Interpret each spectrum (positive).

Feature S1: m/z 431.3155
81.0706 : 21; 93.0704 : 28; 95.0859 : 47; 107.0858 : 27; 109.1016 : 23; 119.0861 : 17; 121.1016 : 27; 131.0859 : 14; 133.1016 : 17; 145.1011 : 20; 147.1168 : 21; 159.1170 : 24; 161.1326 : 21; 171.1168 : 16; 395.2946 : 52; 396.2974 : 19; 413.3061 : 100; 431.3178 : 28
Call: The ion is C27H43O4+. Likely class: Steroids and steroid derivatives. Estimated probability 1.00. Retention time: 5.1 min.
Fragment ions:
- 81.0706 C6H9+
- 93.0704 C7H9+
- 95.0859 C7H11+
- 107.0858 C8H11+
- 109.1016 C8H13+
- 119.0861 C9H11+
- 121.1016 C9H13+
- 131.0859 C10H11+
- 133.1016 C10H13+
- 145.1011 C11H13+
- 147.1168 C11H15+
- 159.1170 C12H15+
- 161.1326 C12H17+
- 171.1168 C13H15+
- 395.2946 C27H39O2+
- 413.3061 C27H41O3+
- 431.3178 C27H43O4+ (precursor)

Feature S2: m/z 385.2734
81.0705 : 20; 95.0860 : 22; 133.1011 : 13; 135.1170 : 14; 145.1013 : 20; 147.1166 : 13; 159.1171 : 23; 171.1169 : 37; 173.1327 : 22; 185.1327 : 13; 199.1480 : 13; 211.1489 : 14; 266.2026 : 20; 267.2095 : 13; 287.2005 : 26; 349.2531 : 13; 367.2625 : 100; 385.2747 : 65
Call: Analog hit: 1beta,3alpha,7alpha-Trihydroxy-5beta-cholan-24-oic Acid | CC(CCC(=O)O)C1CCC2C3C(O)CC4CC(O)CC(O)C4(C)C3CCC12C | [M+H-2H2O]+ | delta +12.0000 | +C. 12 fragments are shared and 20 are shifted. Ion formula C25H37O3+. The link is tentative. Retention time: 5.2 min.
Fragment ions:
- 95.0860 C7H11+
- 133.1011 C10H13+
- 135.1170 C10H15+
- 145.1013 C11H13+
- 147.1166 C11H15+
- 159.1171 C12H15+
- 171.1169 C13H15+
- 173.1327 C13H17+
- 185.1327 C14H17+
- 199.1480 C15H19+
- 211.1489 C16H19+
- 266.2026 C20H26+•
- 349.2531 C25H33O+
- 367.2625 C25H35O2+
- 385.2747 C25H37O3+ (precursor)

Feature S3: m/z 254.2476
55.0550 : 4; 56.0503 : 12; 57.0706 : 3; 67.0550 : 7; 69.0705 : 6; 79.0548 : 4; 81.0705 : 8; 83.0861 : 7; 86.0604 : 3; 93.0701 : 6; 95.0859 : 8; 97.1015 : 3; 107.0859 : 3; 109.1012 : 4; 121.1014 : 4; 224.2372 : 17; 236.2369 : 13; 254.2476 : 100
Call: The ion is C16H32NO+. Estimated probability 1.00. Retention time: 5.2 min.
Fragment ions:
- 55.0550 C4H7+
- 56.0503 C3H6N+
- 57.0706 C4H9+
- 67.0550 C5H7+
- 69.0705 C5H9+
- 79.0548 C6H7+
- 81.0705 C6H9+
- 83.0861 C6H11+
- 86.0604 C4H8NO+
- 93.0701 C7H9+
- 95.0859 C7H11+
- 97.1015 C7H13+
- 107.0859 C8H11+
- 109.1012 C8H13+
- 121.1014 C9H13+
- 224.2372 C15H30N+
- 236.2369 C16H30N+
- 254.2476 C16H32NO+ (precursor)

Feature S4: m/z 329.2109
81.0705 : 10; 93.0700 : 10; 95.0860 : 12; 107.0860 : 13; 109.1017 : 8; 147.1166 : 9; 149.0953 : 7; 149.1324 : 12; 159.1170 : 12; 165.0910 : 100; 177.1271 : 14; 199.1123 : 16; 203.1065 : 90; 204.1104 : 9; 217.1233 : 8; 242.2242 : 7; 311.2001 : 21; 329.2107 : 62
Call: The ion is C21H29O3+. Estimated probability 1.00. Retention time: 5.5 min.
Fragment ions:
- 81.0705 C6H9+
- 93.0700 C7H9+
- 95.0860 C7H11+
- 107.0860 C8H11+
- 109.1017 C8H13+
- 147.1166 C11H15+
- 149.1324 C11H17+
- 159.1170 C12H15+
- 165.0910 C10H13O2+
- 177.1271 C12H17O+
- 199.1123 C14H15O+
- 203.1065 C13H15O2+
- 217.1233 C14H17O2+
- 311.2001 C21H27O2+
- 329.2107 C21H29O3+ (precursor)

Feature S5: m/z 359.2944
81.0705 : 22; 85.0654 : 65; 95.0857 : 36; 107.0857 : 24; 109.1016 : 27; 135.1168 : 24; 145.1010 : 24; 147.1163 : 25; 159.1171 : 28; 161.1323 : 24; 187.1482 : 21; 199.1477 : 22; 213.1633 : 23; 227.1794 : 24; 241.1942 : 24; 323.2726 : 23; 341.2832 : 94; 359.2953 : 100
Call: The ion is C24H39O2+. Likely class: Steroids and steroid derivatives. Estimated probability 1.00. Retention time: 5.5 min.
Fragment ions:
- 81.0705 C6H9+
- 85.0654 C5H9O+
- 95.0857 C7H11+
- 107.0857 C8H11+
- 109.1016 C8H13+
- 135.1168 C10H15+
- 145.1010 C11H13+
- 147.1163 C11H15+
- 159.1171 C12H15+
- 161.1323 C12H17+
- 187.1482 C14H19+
- 199.1477 C15H19+
- 213.1633 C16H21+
- 227.1794 C17H23+
- 323.2726 C24H35+
- 341.2832 C24H37O+
- 359.2953 C24H39O2+ (precursor)

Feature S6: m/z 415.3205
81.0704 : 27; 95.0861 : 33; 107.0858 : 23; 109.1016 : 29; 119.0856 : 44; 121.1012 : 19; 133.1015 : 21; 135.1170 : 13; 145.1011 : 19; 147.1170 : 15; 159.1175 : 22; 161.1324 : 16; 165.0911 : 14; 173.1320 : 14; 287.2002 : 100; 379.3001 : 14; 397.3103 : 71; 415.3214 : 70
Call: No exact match. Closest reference: Muricholic acid, CC(CCC(=O)O)C1CCC2C3C(O)C(O)C4CC(O)CCC4(C)C3CCC12C ([M+H-2H2O]+ 373.2737), shifted by +42.0470 (+C3H6). (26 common, 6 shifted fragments) Ion formula C27H43O3+. The formula is firmer than the structure. Retention time: 5.6 min.
Fragment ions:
- 81.0704 C6H9+
- 95.0861 C7H11+
- 107.0858 C8H11+
- 109.1016 C8H13+
- 119.0856 C9H11+
- 121.1012 C9H13+
- 133.1015 C10H13+
- 135.1170 C10H15+
- 145.1011 C11H13+
- 147.1170 C11H15+
- 159.1175 C12H15+
- 161.1324 C12H17+
- 173.1320 C13H17+
- 287.2002 C19H27O2+
- 379.3001 C27H39O+
- 397.3103 C27H41O2+
- 415.3214 C27H43O3+ (precursor)

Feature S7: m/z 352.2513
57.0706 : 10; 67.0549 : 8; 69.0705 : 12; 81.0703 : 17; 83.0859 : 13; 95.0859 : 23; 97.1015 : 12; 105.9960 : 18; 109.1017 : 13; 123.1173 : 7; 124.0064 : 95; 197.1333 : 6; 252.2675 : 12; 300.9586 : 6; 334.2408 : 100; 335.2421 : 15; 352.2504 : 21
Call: Likely formula C17H37NO4S ([M+H]+, ion C17H38NO4S+). Likely class: Organic sulfonic acids and derivatives. Estimated probability 0.98. Retention time: 5.7 min.
Candidates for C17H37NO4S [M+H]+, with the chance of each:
- Capnine, CC(C)CCCCCCCCCCCC(O)C(N)CS(=O)(=O)O, p=0.30
- CCCCCCCCCCCCCCC(O)C(N)CS(=O)(=O)O (in silico), p=0.08
- other, p=0.62
Fragment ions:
- 57.0706 C4H9+
- 67.0549 C5H7+
- 69.0705 C5H9+
- 81.0703 C6H9+
- 83.0859 C6H11+
- 95.0859 C7H11+
- 97.1015 C7H13+
- 105.9960 C2H4NO2S+
- 109.1017 C8H13+
- 123.1173 C9H15+
- 124.0064 C2H6NO3S+
- 334.2408 C17H36NO3S+
- 352.2504 C17H38NO4S+ (precursor)

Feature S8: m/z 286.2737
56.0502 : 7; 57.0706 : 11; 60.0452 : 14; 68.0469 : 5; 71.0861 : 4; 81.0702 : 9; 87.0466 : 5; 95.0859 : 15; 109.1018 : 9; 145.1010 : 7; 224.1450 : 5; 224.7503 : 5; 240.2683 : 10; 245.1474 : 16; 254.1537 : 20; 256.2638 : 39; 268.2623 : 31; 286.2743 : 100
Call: The ion is C17H36NO2+. Estimated probability 1.00. Retention time: 5.9 min.
Candidates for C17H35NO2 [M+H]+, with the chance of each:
- 3-dehydro-15-methylhexadecasphinganine, CC(C)CCCCCCCCCCCC(=O)C(N)CO, p=0.14
- 2-amino-1-hydroxyheptadecan-3-one, CCCCCCCCCCCCCCC(=O)C(N)CO, p=0.04
- other, p=0.82
Fragment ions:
- 56.0502 C3H6N+
- 57.0706 C4H9+
- 60.0452 C2H6NO+
- 71.0861 C5H11+
- 81.0702 C6H9+
- 95.0859 C7H11+
- 109.1018 C8H13+
- 240.2683 C16H34N+
- 256.2638 C16H34NO+
- 286.2743 C17H36NO2+ (precursor)

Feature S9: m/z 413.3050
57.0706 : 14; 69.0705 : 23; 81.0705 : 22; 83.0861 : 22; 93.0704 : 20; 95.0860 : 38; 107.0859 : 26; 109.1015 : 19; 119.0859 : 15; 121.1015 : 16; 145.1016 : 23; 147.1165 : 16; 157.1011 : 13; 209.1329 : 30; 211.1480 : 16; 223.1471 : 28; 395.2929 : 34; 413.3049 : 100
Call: The ion is C27H41O3+. Estimated probability 1.00. Retention time: 5.9 min.
Candidates, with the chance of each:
- Calcipotriol, C=C1C(=CC=C2CCCC3(C)C2CCC3C(C)C=CC(O)C2CC2)CC(O)CC1O as [M+H]+, p=0.18
- 7beta,12alpha-Dihydroxy-3-oxo-5beta-cholestan-26-oic acid, CC(CCCC(C)C1CCC2C3C(O)CC4CC(=O)CCC4(C)C3CC(O)C12C)C(=O)O as [M+H-2H2O]+, p=0.06
- other, p=0.76
Fragment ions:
- 57.0706 C4H9+
- 69.0705 C5H9+
- 81.0705 C6H9+
- 83.0861 C6H11+
- 93.0704 C7H9+
- 95.0860 C7H11+
- 107.0859 C8H11+
- 109.1015 C8H13+
- 119.0859 C9H11+
- 121.1015 C9H13+
- 145.1016 C11H13+
- 147.1165 C11H15+
- 157.1011 C12H13+
- 209.1329 C16H17+
- 211.1480 C16H19+
- 413.3049 C27H41O3+ (precursor)

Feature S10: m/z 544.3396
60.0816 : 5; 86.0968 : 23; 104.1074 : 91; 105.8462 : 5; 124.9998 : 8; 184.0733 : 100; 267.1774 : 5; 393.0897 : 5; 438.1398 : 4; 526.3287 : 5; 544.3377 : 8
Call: Lipid: LPC 20:4 (C28H50NO7P, [M+H]+). Double-bond position and branching are not determined. Retention time: 6.0 min.
Fragment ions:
- 60.0816 C3H10N+
- 86.0968 C5H12N+
- 104.1074 C5H14NO+
- 124.9998 C2H6O4P+
- 184.0733 C5H15NO4P+
- 526.3287 C28H49NO6P+
- 544.3377 C28H51NO7P+ (precursor)

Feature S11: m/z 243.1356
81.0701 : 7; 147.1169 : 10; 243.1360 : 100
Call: The ion is C14H20NaO2+. This ion alone may not settle the call. Estimated probability 0.98. Retention time: 6.1 min.
Fragment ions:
- 81.0701 C6H9+
- 147.1169 C11H15+
- 243.1360 C14H20NaO2+ (precursor)

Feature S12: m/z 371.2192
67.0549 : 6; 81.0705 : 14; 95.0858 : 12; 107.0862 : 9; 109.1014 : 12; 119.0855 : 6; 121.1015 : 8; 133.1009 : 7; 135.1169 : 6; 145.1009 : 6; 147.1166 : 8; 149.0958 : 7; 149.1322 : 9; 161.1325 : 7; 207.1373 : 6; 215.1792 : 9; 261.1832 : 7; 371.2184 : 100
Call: Likely formula C21H32O4 ([M+Na]+, ion C21H32NaO4+). Estimated probability 0.90. Retention time: 6.1 min.
Fragment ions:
- 67.0549 C5H7+
- 81.0705 C6H9+
- 95.0858 C7H11+
- 107.0862 C8H11+
- 109.1014 C8H13+
- 119.0855 C9H11+
- 121.1015 C9H13+
- 133.1009 C10H13+
- 135.1169 C10H15+
- 145.1009 C11H13+
- 147.1166 C11H15+
- 149.0958 C10H13O+
- 149.1322 C11H17+
- 161.1325 C12H17+
- 215.1792 C16H23+
- 261.1832 C15H26NaO2+
- 371.2184 C21H32NaO4+ (precursor)

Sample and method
Organism: Rattus norvegicus
Instrument: Q Exactive
Strain: Sprague Dawley
Sleep: ad libitum
Time: time point 4
Extract: methanol-water methanol-water (1:1)
Treatment: control diet
Material: feces
Method: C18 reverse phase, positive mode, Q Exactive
Latitude and longitude as deposited: 42.06 N, 87.67 W
Title: ONR Primary - Stool and Plasma
